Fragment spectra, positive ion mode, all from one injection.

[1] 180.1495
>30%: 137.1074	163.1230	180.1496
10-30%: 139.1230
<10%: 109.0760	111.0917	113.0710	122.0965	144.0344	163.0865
C10H18N3+; most likely C10H17N3 as [M+H]+. No structure assigned. RT 12.5 min.
Fragment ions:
  180.1496 = C10H18N3+ precursor
  163.1230 = C10H15N2+ (NH3 lost)
  139.1230 = C8H15N2+ (C2H3N lost)
  137.1074 = C8H13N2+ (C2H5N lost)
  122.0965 = C8H12N+ (C2H6N2 lost)
  109.0760 = C6H9N2+ (C4H9N lost)

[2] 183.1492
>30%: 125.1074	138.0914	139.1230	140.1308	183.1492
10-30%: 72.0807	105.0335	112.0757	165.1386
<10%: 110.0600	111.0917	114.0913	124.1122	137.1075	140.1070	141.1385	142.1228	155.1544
The ion is C10H19N2O+. RT 12.8 min.
Fragment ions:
  183.1492 = C10H19N2O+ precursor
  165.1386 = C10H17N2+ (H2O lost)
  140.1070 = C8H14NO+ (C2H5N lost)
  139.1230 = C8H15N2+ (C2H4O lost)
  138.0914 = C8H12NO+ (C2H7N lost)
  125.1074 = C7H13N2+ (C3H6O lost)
  124.1122 = C8H14N+ (C2H5NO lost)
  112.0757 = C6H10NO+ (C4H9N lost)
  111.0917 = C6H11N2+ (C4H8O lost)
  72.0807 = C4H10N+ (C6H9NO lost)

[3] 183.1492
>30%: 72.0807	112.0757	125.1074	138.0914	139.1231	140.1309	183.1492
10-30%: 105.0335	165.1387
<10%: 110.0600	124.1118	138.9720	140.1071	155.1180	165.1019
The ion is C10H19N2O+. RT 13.8 min.
Fragment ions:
  183.1492 = C10H19N2O+ precursor
  165.1387 = C10H17N2+ (H2O lost)
  140.1071 = C8H14NO+ (C2H5N lost)
  139.1231 = C8H15N2+ (C2H4O lost)
  138.0914 = C8H12NO+ (C2H7N lost)
  125.1074 = C7H13N2+ (C3H6O lost)
  112.0757 = C6H10NO+ (C4H9N lost)
  110.0600 = C6H8NO+ (C4H11N lost)
  72.0807 = C4H10N+ (C6H9NO lost)

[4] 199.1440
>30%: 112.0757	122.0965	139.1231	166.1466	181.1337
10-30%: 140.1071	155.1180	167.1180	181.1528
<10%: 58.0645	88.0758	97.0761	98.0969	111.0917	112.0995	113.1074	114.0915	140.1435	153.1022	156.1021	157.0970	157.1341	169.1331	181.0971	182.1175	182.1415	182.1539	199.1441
The ion is C10H19N2O2+. RT 13.9 min.
Fragment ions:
  199.1441 = C10H19N2O2+ precursor
  181.1337 = C10H17N2O+ (H2O lost)
  167.1180 = C9H15N2O+ (CH4O lost)
  156.1021 = C8H14NO2+ (C2H5N lost)
  155.1180 = C8H15N2O+ (C2H4O lost)
  140.1435 = C9H18N+ (CHNO2 lost)
  140.1071 = C8H14NO+ (C2H5NO lost)
  139.1231 = C8H15N2+ (C2H4O2 lost)
  122.0965 = C8H12N+ (C2H7NO2 lost)
  114.0915 = C6H12NO+ (C4H7NO lost)
  113.1074 = C6H13N2+ (C4H6O2 lost)
  112.0757 = C6H10NO+ (C4H9NO lost)
  111.0917 = C6H11N2+ (C4H8O2 lost)

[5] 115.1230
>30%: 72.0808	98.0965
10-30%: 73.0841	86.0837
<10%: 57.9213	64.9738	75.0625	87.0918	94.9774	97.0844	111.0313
C6H15N2+; most likely C6H14N2 as [M+H]+. No structure assigned. RT 14.3 min.
Fragment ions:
  98.0965 = C6H12N+ (NH3 lost)
  87.0918 = C4H11N2+ (C2H4 lost)
  72.0808 = C4H10N+ (C2H5N lost)

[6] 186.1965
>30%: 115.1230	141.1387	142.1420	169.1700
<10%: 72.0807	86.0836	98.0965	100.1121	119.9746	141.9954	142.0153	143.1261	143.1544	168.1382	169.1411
C10H24N3+; most likely C10H23N3 as [M+H]+. No structure assigned. RT 14.4 min.
Fragment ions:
  169.1700 = C10H21N2+ (NH3 lost)
  143.1544 = C8H19N2+ (C2H5N lost)
  141.1387 = C8H17N2+ (C2H7N lost)
  115.1230 = C6H15N2+ (C4H9N lost)
  100.1121 = C6H14N+ (C4H10N2 lost)
  98.0965 = C6H12N+ (C4H12N2 lost)

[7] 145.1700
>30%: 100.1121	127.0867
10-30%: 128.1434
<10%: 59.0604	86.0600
C8H21N2+; most likely C8H20N2 as [M+H]+. No structure assigned. Likely class: Organonitrogen compounds. RT 31.8 min.
Fragment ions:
  128.1434 = C8H18N+ (NH3 lost)
  100.1121 = C6H14N+ (C2H7N lost)

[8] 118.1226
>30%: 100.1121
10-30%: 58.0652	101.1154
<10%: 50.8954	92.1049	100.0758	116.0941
C6H16NO+; most likely C6H15NO as [M+H]+. No structure assigned. RT 50.8 min.
Fragment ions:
  100.1121 = C6H14N+ (H2O lost)
  58.0652 = C3H8N+ (C3H8O lost)

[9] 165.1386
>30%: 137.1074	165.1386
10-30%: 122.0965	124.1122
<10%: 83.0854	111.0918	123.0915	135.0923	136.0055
Best ion formula, uncertain: C10H17N2+. RT 57.5 min.
Fragment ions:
  165.1386 = C10H17N2+ precursor
  137.1074 = C8H13N2+ (C2H4 lost)
  124.1122 = C8H14N+ (C2H3N lost)
  122.0965 = C8H12N+ (C2H5N lost)
  83.0854 = C6H11+ (C4H6N2 lost)
Possible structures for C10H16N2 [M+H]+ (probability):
  decanedinitrile, N#CCCCCCCCCC#N, p=0.09
  C1=C(C2=NCCCC2)CCCN1, p=0.08
  other, p=0.83

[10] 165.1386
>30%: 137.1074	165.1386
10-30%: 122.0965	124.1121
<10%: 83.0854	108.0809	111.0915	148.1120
C10H17N2+; most likely C10H16N2 as [M+H]+. No structure assigned. RT 58.0 min.
Fragment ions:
  165.1386 = C10H17N2+ precursor
  137.1074 = C8H13N2+ (C2H4 lost)
  124.1121 = C8H14N+ (C2H3N lost)
  122.0965 = C8H12N+ (C2H5N lost)
  111.0915 = C6H11N2+ (C4H6 lost)
  83.0854 = C6H11+ (C4H6N2 lost)

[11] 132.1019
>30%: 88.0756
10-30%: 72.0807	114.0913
C6H14NO2+; most likely C6H13NO2 as [M+H]+. No structure assigned. RT 59.0 min.
Fragment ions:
  114.0913 = C6H12NO+ (H2O lost)
  88.0756 = C4H10NO+ (C2H4O lost)
  72.0807 = C4H10N+ (C2H4O2 lost)

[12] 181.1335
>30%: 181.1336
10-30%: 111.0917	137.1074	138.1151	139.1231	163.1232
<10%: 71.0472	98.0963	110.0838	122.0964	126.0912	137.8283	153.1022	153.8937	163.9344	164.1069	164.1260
C10H17N2O+; most likely C10H16N2O as [M+H]+. No structure assigned. RT 59.1 min.
Fragment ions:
  181.1336 = C10H17N2O+ precursor
  164.1069 = C10H14NO+ (NH3 lost)
  163.1232 = C10H15N2+ (H2O lost)
  153.1022 = C8H13N2O+ (C2H4 lost)
  139.1231 = C8H15N2+ (C2H2O lost)
  137.1074 = C8H13N2+ (C2H4O lost)
  126.0912 = C7H12NO+ (C3H5N lost)
  122.0964 = C8H12N+ (C2H5NO lost)
  111.0917 = C6H11N2+ (C4H6O lost)
  98.0963 = C6H12N+ (C4H5NO lost)

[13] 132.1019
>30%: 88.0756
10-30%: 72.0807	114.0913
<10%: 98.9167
C6H14NO2+; most likely C6H13NO2 as [M+H]+. No structure assigned. RT 59.6 min.
Fragment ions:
  114.0913 = C6H12NO+ (H2O lost)
  88.0756 = C4H10NO+ (C2H4O lost)
  72.0807 = C4H10N+ (C2H4O2 lost)

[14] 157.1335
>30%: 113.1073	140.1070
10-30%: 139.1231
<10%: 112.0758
C8H17N2O+; most likely C8H16N2O as [M+H]+. No structure assigned. RT 61.5 min.
Fragment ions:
  140.1070 = C8H14NO+ (NH3 lost)
  139.1231 = C8H15N2+ (H2O lost)
  113.1073 = C6H13N2+ (C2H4O lost)
  112.0758 = C6H10NO+ (C2H7N lost)
Possible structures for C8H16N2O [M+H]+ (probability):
  1-(3-aminopropyl)piperidin-2-one, NCCCN1CCCCC1=O, p=0.05
  N-(3-aminopropyl)-2-methylbut-2-enamide, CC=C(C)C(=O)NCCCN, p=0.04
  N-(3-aminopropyl)cyclobutanecarboxamide, NCCCNC(=O)C1CCC1, p=0.03
  other, p=0.88

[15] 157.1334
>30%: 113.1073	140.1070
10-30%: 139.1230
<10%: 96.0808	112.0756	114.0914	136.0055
C8H17N2O+; most likely C8H16N2O as [M+H]+. No structure assigned. RT 62.6 min.
Fragment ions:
  140.1070 = C8H14NO+ (NH3 lost)
  139.1230 = C8H15N2+ (H2O lost)
  113.1073 = C6H13N2+ (C2H4O lost)
  112.0756 = C6H10NO+ (C2H7N lost)

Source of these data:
Source given for the study: environmental samples
Acquired on: LTQ Orbitrap Velos Pro
Preparation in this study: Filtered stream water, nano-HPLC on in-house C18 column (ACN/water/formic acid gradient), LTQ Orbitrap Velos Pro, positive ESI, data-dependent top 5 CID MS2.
Health: hydraulic fracturing unimpacted
Treatment: DBNPA biocide
Material: stream water
Microcosm type: abiotic
Time: day 28
Setting: West Elk stream
Study: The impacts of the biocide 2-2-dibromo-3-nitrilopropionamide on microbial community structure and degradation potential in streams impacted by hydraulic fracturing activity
Keywords: DBNPA, small molecule, bromine, stream water, fracking, metabolite
